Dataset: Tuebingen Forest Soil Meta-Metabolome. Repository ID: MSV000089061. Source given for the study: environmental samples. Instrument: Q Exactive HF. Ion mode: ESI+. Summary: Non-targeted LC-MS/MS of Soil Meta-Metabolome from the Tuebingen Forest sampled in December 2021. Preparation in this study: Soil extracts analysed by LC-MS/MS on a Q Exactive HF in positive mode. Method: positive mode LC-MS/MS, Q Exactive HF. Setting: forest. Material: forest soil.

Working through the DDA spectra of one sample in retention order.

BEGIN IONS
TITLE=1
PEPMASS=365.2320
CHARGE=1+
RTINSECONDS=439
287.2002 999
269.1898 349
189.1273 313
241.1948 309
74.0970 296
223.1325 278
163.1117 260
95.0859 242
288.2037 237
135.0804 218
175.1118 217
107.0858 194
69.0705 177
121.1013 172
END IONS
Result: C21H33O5+; most likely C21H32O5 as [M+H]+. No structure assigned. Estimated probability 0.95.
Peak assignments: m/z 287.2002 C19H27O2+; m/z 269.1898 C19H25O+; m/z 241.1948 C18H25+; m/z 223.1325 C13H19O3+; m/z 189.1273 C13H17O+; m/z 175.1118 C12H15O+; m/z 163.1117 C11H15O+; m/z 135.0804 C9H11O+; m/z 107.0858 C8H11+; m/z 95.0859 C7H11+; m/z 69.0705 C5H9+

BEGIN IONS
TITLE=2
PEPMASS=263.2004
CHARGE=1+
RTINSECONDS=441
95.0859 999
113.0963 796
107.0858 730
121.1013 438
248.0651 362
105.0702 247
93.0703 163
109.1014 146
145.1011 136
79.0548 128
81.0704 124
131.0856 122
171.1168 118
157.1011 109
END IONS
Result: Composition C17H27O2+; not identified further. Estimated probability 1.00.
Peak assignments: m/z 113.0963 C7H13O+; m/z 109.1014 C8H13+; m/z 107.0858 C8H11+; m/z 105.0702 C8H9+; m/z 95.0859 C7H11+; m/z 93.0703 C7H9+; m/z 81.0704 C6H9+; m/z 79.0548 C6H7+

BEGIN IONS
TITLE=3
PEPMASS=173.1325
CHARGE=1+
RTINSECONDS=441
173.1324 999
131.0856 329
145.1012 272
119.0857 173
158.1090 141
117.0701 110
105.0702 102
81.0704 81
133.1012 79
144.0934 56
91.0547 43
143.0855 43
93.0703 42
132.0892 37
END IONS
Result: Composition C13H17+; not identified further. Estimated probability 1.00.
Peak assignments: m/z 158.1090 C12H14+•; m/z 144.0934 C11H12+•; m/z 143.0855 C11H11+; m/z 119.0857 C9H11+; m/z 117.0701 C9H9+; m/z 105.0702 C8H9+; m/z 93.0703 C7H9+; m/z 91.0547 C7H7+; m/z 81.0704 C6H9+

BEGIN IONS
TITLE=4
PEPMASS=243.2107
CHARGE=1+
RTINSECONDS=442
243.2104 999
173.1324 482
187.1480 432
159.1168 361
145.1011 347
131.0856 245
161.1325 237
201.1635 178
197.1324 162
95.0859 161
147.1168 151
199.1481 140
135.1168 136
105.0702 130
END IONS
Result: Composition C18H27+; not identified further. Estimated probability 1.00.
Structure candidates for C18H28O [M+H-H2O]+, most likely first: CCC=CCC=CCC=CC=CC(O)CC=CCC (in silico), p=4%; CCC=CCC=CC=CC(O)CC=CCC=CCC (in silico), p=3%; CCC=CCC=CCC=CCC=CC=CC(O)CC (in silico), p=3%; none of these, p=90%
Peak assignments: m/z 243.2104 C18H27+ (precursor); m/z 201.1635 C15H21+; m/z 199.1481 C15H19+; m/z 187.1480 C14H19+; m/z 161.1325 C12H17+; m/z 105.0702 C8H9+; m/z 95.0859 C7H11+

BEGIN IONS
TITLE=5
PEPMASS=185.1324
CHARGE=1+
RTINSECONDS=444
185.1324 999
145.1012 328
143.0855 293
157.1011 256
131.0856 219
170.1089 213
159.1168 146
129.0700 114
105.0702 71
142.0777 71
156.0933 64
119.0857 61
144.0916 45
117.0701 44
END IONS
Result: Composition C14H17+; not identified further. Estimated probability 1.00.
Peak assignments: m/z 185.1324 C14H17+ (precursor); m/z 170.1089 C13H14+•; m/z 157.1011 C12H13+; m/z 156.0933 C12H12+•; m/z 143.0855 C11H11+; m/z 142.0777 C11H10+•; m/z 129.0700 C10H9+; m/z 119.0857 C9H11+; m/z 117.0701 C9H9+; m/z 105.0702 C8H9+

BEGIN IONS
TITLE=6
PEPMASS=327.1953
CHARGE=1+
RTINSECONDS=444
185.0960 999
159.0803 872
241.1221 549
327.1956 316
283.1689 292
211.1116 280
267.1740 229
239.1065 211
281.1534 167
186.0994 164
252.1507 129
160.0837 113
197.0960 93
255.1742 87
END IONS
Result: Composition C21H27O3+; not identified further. Estimated probability 1.00.
Peak assignments: m/z 327.1956 C21H27O3+ (precursor); m/z 283.1689 C19H23O2+; m/z 281.1534 C19H21O2+; m/z 267.1740 C19H23O+; m/z 255.1742 C18H23O+; m/z 252.1507 C18H20O+•; m/z 241.1221 C16H17O2+; m/z 239.1065 C16H15O2+; m/z 211.1116 C15H15O+; m/z 197.0960 C14H13O+; m/z 185.0960 C13H13O+; m/z 159.0803 C11H11O+

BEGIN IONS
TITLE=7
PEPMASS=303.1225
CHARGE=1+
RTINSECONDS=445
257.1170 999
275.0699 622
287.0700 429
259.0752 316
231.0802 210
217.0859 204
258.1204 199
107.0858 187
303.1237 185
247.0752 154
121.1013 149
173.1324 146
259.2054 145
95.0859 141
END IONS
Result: Composition C17H19O5+; not identified further. Estimated probability 0.94.
Peak assignments: m/z 303.1237 C17H19O5+ (precursor); m/z 257.1170 C16H17O3+; m/z 231.0802 C17H11O+; m/z 217.0859 C13H13O3+; m/z 107.0858 C8H11+; m/z 95.0859 C7H11+

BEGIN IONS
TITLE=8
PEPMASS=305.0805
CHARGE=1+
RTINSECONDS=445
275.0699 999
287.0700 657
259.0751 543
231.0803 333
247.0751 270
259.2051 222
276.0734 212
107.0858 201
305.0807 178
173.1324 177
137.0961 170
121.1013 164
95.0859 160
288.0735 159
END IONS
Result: Composition C19H13O4+; not identified further. Estimated probability 0.97.
Peak assignments: m/z 305.0807 C19H13O4+ (precursor); m/z 287.0700 C19H11O3+; m/z 275.0699 C18H11O3+; m/z 259.0751 C18H11O2+; m/z 247.0751 C17H11O2+; m/z 231.0803 C17H11O+

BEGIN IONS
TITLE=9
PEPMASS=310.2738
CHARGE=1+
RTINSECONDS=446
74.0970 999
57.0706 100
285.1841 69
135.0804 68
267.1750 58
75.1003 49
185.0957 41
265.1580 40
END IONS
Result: Composition C19H36NO2+; not identified further. Estimated probability 0.98.
Peak assignments: m/z 135.0804 C9H11O+; m/z 74.0970 C4H12N+; m/z 57.0706 C4H9+

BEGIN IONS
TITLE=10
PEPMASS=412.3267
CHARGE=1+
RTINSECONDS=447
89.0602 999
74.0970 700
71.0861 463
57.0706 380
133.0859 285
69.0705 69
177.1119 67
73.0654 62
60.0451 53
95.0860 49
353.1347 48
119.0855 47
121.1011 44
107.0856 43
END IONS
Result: Composition C20H46NO7+; not identified further. Likely class: Organooxygen compounds. Estimated probability 0.99.
Peak assignments: m/z 177.1119 C8H17O4+; m/z 119.0855 C9H11+; m/z 107.0856 C8H11+; m/z 95.0860 C7H11+; m/z 89.0602 C4H9O2+; m/z 73.0654 C4H9O+; m/z 71.0861 C5H11+; m/z 69.0705 C5H9+; m/z 57.0706 C4H9+

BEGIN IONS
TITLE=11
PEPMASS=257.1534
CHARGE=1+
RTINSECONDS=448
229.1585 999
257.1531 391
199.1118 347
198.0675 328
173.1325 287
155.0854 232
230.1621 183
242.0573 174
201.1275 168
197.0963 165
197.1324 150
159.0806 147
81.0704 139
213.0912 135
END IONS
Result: Composition C17H21O2+; not identified further. Estimated probability 1.00.
Peak assignments: m/z 257.1531 C17H21O2+ (precursor); m/z 229.1585 C16H21O+; m/z 213.0912 C14H13O2+; m/z 201.1275 C14H17O+; m/z 199.1118 C14H15O+; m/z 197.1324 C15H17+; m/z 197.0963 C14H13O+; m/z 159.0806 C11H11O+; m/z 155.0854 C12H11+; m/z 81.0704 C6H9+

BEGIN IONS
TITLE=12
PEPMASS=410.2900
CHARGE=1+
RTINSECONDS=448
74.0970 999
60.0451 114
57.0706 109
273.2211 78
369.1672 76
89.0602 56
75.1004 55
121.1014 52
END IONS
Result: Composition C23H40NO5+; not identified further. Estimated probability 0.98.
Peak assignments: m/z 273.2211 C19H29O+; m/z 57.0706 C4H9+

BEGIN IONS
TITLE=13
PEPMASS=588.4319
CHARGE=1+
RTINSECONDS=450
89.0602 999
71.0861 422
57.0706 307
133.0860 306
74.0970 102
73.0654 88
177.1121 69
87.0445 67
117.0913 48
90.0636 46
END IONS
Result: C28H62NO11+; most likely C28H58O11 as [M+NH4]+. No structure assigned. Likely class: Organooxygen compounds. Estimated probability 0.98.
Structure candidates for C28H58O11 [M+NH4]+, most likely first: CCCCCCCCOCCOCCOCCOCCOCCOCCOCCOCCOCCOCCO, p=50%; CCCCC(CC)COCCOCCOCCOCCOCCOCCOCCOCCOCCOCCO, p=6%; none of these, p=44%
Peak assignments: m/z 177.1121 C8H17O4+; m/z 117.0913 C6H13O2+; m/z 89.0602 C4H9O2+; m/z 87.0445 C4H7O2+; m/z 73.0654 C4H9O+; m/z 71.0861 C5H11+; m/z 57.0706 C4H9+

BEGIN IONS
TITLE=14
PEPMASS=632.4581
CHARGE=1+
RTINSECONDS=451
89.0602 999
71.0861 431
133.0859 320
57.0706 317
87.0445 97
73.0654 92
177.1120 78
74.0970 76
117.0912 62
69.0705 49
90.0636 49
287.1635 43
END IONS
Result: Composition C30H66NO12+; not identified further. Likely class: Organooxygen compounds. Estimated probability 0.99.
Peak assignments: m/z 177.1120 C8H17O4+; m/z 117.0912 C6H13O2+; m/z 89.0602 C4H9O2+; m/z 87.0445 C4H7O2+; m/z 73.0654 C4H9O+; m/z 71.0861 C5H11+; m/z 69.0705 C5H9+; m/z 57.0706 C4H9+

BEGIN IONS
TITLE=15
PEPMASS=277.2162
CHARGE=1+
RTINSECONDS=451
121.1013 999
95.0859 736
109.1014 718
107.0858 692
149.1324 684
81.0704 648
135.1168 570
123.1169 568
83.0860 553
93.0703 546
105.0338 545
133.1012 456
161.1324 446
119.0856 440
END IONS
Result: Composition C18H29O2+; not identified further. Likely class: Fatty Acyls. Estimated probability 1.00.
Peak assignments: m/z 161.1324 C12H17+; m/z 149.1324 C11H17+; m/z 119.0856 C9H11+; m/z 109.1014 C8H13+; m/z 107.0858 C8H11+; m/z 105.0338 C7H5O+; m/z 95.0859 C7H11+; m/z 93.0703 C7H9+; m/z 83.0860 C6H11+; m/z 81.0704 C6H9+

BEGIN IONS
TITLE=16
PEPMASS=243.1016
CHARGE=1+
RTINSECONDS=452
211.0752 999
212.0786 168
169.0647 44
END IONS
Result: Composition C15H15O3+; not identified further. Estimated probability 0.95.
Peak assignments: m/z 211.0752 C14H11O2+; m/z 169.0647 C12H9O+

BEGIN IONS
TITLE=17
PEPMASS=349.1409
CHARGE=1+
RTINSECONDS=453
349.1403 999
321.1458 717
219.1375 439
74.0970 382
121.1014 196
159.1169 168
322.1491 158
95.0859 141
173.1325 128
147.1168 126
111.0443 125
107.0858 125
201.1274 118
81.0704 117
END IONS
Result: Composition C20H22NaO4+; not identified further. Another ion of the same compound would help confirm this. Estimated probability 0.98.
Peak assignments: m/z 349.1403 C20H22NaO4+ (precursor); m/z 321.1458 C19H22NaO3+; m/z 219.1375 C14H19O2+; m/z 201.1274 C14H17O+; m/z 111.0443 C6H7O2+; m/z 107.0858 C8H11+; m/z 95.0859 C7H11+; m/z 81.0704 C6H9+

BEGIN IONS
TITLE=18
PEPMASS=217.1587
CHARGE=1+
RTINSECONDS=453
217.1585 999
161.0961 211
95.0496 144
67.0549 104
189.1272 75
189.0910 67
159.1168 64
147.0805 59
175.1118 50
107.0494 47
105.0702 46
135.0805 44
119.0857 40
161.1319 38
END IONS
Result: Composition C15H21O+; not identified further. Estimated probability 1.00.
Peak assignments: m/z 217.1585 C15H21O+ (precursor); m/z 189.1272 C13H17O+; m/z 175.1118 C12H15O+; m/z 161.1319 C12H17+; m/z 161.0961 C11H13O+; m/z 147.0805 C10H11O+; m/z 135.0805 C9H11O+; m/z 119.0857 C9H11+; m/z 107.0494 C7H7O+; m/z 105.0702 C8H9+; m/z 95.0496 C6H7O+; m/z 67.0549 C5H7+

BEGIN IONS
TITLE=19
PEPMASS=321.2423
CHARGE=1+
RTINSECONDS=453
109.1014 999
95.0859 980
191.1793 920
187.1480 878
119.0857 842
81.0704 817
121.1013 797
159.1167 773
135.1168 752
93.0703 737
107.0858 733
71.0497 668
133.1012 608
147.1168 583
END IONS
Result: C20H33O3+; most likely C20H32O3 as [M+H]+. No structure assigned. Estimated probability 0.74.
Peak assignments: m/z 191.1793 C14H23+; m/z 187.1480 C14H19+; m/z 119.0857 C9H11+; m/z 109.1014 C8H13+; m/z 107.0858 C8H11+; m/z 95.0859 C7H11+; m/z 93.0703 C7H9+; m/z 81.0704 C6H9+; m/z 71.0497 C4H7O+

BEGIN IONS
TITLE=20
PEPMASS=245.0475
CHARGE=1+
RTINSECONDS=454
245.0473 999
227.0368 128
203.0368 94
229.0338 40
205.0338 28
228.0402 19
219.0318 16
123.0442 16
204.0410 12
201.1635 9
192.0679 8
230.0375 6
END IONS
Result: C13H10ClN2O+; most likely C13H9ClN2O as [M+H]+. No structure assigned. Estimated probability 0.99.
Structure candidates for C13H9ClN2O [M+H]+, most likely first: 1-(7-chloro-9H-pyrido[3,4-b]indol-1-yl)ethanone, CC(=O)c1nccc2c1[nH]c1cc(Cl)ccc12, p=9%; CC(=O)c1nccc2c1[nH]c1ccc(Cl)cc12 (in silico), p=4%; CC(=O)c1nccc2c1[nH]c1c(Cl)cccc12 (in silico), p=3%; none of these, p=84%
Peak assignments: m/z 245.0473 C13H10ClN2O+ (precursor); m/z 227.0368 C13H8ClN2+; m/z 219.0318 C11H8ClN2O+; m/z 203.0368 C11H8ClN2+

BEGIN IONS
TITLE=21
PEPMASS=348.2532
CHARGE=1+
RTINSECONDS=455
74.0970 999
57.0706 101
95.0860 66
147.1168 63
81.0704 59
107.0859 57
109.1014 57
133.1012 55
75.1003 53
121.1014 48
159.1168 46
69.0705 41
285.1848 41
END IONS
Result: Composition C21H34NO3+; not identified further. Estimated probability 1.00.
Peak assignments: m/z 285.1848 C19H25O2+; m/z 109.1014 C8H13+; m/z 107.0859 C8H11+; m/z 95.0860 C7H11+; m/z 81.0704 C6H9+; m/z 69.0705 C5H9+; m/z 57.0706 C4H9+

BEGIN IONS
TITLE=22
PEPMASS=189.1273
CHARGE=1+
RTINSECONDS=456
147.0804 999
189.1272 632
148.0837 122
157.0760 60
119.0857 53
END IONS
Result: Composition C13H17O+; not identified further. Estimated probability 1.00.
Peak assignments: m/z 189.1272 C13H17O+ (precursor); m/z 147.0804 C10H11O+; m/z 119.0857 C9H11+

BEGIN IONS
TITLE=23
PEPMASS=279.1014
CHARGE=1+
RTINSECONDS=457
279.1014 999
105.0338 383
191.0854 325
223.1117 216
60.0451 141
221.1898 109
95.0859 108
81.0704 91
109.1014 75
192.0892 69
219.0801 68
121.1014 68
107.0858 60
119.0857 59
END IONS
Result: C18H15O3+; most likely C18H14O3 as [M+H]+. No structure assigned. Estimated probability 0.94.
Structure candidates for C18H14O3 [M+H]+, most likely first: 4-methoxy-3,6-diphenylpyran-2-one, COc1cc(-c2ccccc2)oc(=O)c1-c1ccccc1, p=14%; none of these, p=86%
Peak assignments: m/z 279.1014 C18H15O3+ (precursor); m/z 223.1117 C16H15O+; m/z 219.0801 C16H11O+; m/z 191.0854 C15H11+; m/z 105.0338 C7H5O+; m/z 81.0704 C6H9+

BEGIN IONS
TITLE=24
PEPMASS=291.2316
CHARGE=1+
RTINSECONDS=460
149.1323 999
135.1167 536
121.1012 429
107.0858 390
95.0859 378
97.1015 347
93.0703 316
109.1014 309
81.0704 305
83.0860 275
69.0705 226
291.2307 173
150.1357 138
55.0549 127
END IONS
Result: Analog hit: FA 18:3;O | [M+H-H2O]+ | delta +14.0157 | +CH2. That gives C19H31O2+. Suggests one more CH2 (methylated form or homolog). The scaffold is a hypothesis.
Peak assignments: m/z 291.2307 C19H31O2+ (precursor); m/z 149.1323 C11H17+; m/z 109.1014 C8H13+; m/z 107.0858 C8H11+; m/z 97.1015 C7H13+; m/z 95.0859 C7H11+; m/z 93.0703 C7H9+; m/z 83.0860 C6H11+; m/z 81.0704 C6H9+; m/z 69.0705 C5H9+; m/z 55.0549 C4H7+

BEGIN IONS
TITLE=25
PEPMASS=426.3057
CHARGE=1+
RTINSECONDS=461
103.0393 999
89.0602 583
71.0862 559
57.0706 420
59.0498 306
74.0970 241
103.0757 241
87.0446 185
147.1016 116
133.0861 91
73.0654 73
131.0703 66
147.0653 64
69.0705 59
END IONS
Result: Composition C20H44NO8+; not identified further. Likely class: Carboxylic acids and derivatives. Estimated probability 0.99.
Peak assignments: m/z 147.1016 C7H15O3+; m/z 147.0653 C6H11O4+; m/z 131.0703 C6H11O3+; m/z 103.0757 C5H11O2+; m/z 103.0393 C4H7O3+; m/z 89.0602 C4H9O2+; m/z 87.0446 C4H7O2+; m/z 73.0654 C4H9O+; m/z 71.0862 C5H11+; m/z 69.0705 C5H9+; m/z 59.0498 C3H7O+; m/z 57.0706 C4H9+

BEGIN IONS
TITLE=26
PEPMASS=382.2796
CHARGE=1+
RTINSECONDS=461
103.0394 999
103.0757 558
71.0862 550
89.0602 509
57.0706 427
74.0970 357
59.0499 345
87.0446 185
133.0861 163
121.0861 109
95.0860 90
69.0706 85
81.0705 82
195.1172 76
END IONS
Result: Composition C18H40NO7+; not identified further. Estimated probability 0.99.
Peak assignments: m/z 195.1172 C15H15+; m/z 103.0757 C5H11O2+; m/z 103.0394 C4H7O3+; m/z 95.0860 C7H11+; m/z 89.0602 C4H9O2+; m/z 87.0446 C4H7O2+; m/z 81.0705 C6H9+; m/z 71.0862 C5H11+; m/z 69.0706 C5H9+; m/z 59.0499 C3H7O+; m/z 57.0706 C4H9+

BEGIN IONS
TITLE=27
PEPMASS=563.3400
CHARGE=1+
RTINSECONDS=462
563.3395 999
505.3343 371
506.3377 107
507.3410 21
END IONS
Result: C26H52NaO11+; most likely C26H52O11 as [M+Na]+. No structure assigned. Another ion of the same compound would help confirm this. Estimated probability 0.93.
Peak assignments: m/z 563.3395 C26H52NaO11+ (precursor); m/z 505.3343 C24H50NaO9+

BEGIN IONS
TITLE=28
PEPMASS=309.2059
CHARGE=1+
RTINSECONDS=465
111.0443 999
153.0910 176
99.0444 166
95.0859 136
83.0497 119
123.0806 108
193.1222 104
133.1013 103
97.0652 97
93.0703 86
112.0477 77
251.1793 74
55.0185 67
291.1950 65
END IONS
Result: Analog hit: FA 18:3;O2 | [M+H-H2O]+ | delta +15.9949 | +O. Ion formula C18H29O4+. The link is tentative.
Peak assignments: m/z 291.1950 C18H27O3+; m/z 193.1222 C12H17O2+; m/z 153.0910 C9H13O2+; m/z 123.0806 C8H11O+; m/z 111.0443 C6H7O2+; m/z 99.0444 C5H7O2+; m/z 97.0652 C6H9O+; m/z 95.0859 C7H11+; m/z 93.0703 C7H9+; m/z 83.0497 C5H7O+; m/z 55.0185 C3H3O+

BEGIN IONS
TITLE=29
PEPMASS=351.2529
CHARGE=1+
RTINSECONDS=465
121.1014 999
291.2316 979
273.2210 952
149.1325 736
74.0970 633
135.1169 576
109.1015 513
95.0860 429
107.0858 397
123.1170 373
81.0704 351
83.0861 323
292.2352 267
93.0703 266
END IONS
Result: C21H35O4+; most likely C21H34O4 as [M+H]+. No structure assigned. Likely class: Prenol lipids. Estimated probability 0.97.
Peak assignments: m/z 291.2316 C19H31O2+; m/z 273.2210 C19H29O+; m/z 149.1325 C11H17+; m/z 109.1015 C8H13+; m/z 107.0858 C8H11+; m/z 95.0860 C7H11+; m/z 93.0703 C7H9+; m/z 83.0861 C6H11+; m/z 81.0704 C6H9+

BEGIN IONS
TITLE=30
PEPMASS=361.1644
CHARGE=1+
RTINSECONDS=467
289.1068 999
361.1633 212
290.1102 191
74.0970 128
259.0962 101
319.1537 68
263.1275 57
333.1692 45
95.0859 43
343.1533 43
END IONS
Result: Composition C20H25O6+; not identified further. Estimated probability 1.00.
Peak assignments: m/z 361.1633 C20H25O6+ (precursor); m/z 333.1692 C19H25O5+; m/z 319.1537 C18H23O5+; m/z 289.1068 C16H17O5+; m/z 263.1275 C15H19O4+; m/z 259.0962 C15H15O4+; m/z 95.0859 C7H11+

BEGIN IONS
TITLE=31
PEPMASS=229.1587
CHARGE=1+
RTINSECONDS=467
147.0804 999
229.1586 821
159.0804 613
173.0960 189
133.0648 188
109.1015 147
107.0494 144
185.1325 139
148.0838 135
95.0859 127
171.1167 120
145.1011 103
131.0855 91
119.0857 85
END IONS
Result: Composition C16H21O+; not identified further. Estimated probability 0.99.
Peak assignments: m/z 229.1586 C16H21O+ (precursor); m/z 185.1325 C14H17+; m/z 173.0960 C12H13O+; m/z 171.1167 C13H15+; m/z 159.0804 C11H11O+; m/z 147.0804 C10H11O+; m/z 133.0648 C9H9O+; m/z 119.0857 C9H11+; m/z 109.1015 C8H13+; m/z 107.0494 C7H7O+; m/z 95.0859 C7H11+

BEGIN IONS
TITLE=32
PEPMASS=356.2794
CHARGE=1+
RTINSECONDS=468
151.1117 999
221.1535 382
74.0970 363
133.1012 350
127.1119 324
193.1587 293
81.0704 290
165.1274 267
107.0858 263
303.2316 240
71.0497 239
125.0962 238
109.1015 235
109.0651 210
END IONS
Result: Composition C20H38NO4+; not identified further. Estimated probability 1.00.
Peak assignments: m/z 303.2316 C20H31O2+; m/z 193.1587 C13H21O+; m/z 165.1274 C11H17O+; m/z 151.1117 C10H15O+; m/z 127.1119 C8H15O+; m/z 125.0962 C8H13O+; m/z 109.1015 C8H13+; m/z 109.0651 C7H9O+; m/z 107.0858 C8H11+; m/z 81.0704 C6H9+; m/z 71.0497 C4H7O+

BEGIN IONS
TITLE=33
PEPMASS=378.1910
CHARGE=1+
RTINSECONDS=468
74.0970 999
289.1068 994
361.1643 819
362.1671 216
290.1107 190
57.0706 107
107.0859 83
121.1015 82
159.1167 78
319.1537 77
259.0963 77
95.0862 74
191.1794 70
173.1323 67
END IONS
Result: Composition C20H28NO6+; not identified further. Estimated probability 1.00.
Peak assignments: m/z 361.1643 C20H25O6+; m/z 319.1537 C18H23O5+; m/z 289.1068 C16H17O5+; m/z 259.0963 C15H15O4+; m/z 191.1794 C14H23+; m/z 107.0859 C8H11+; m/z 95.0862 C7H11+; m/z 57.0706 C4H9+
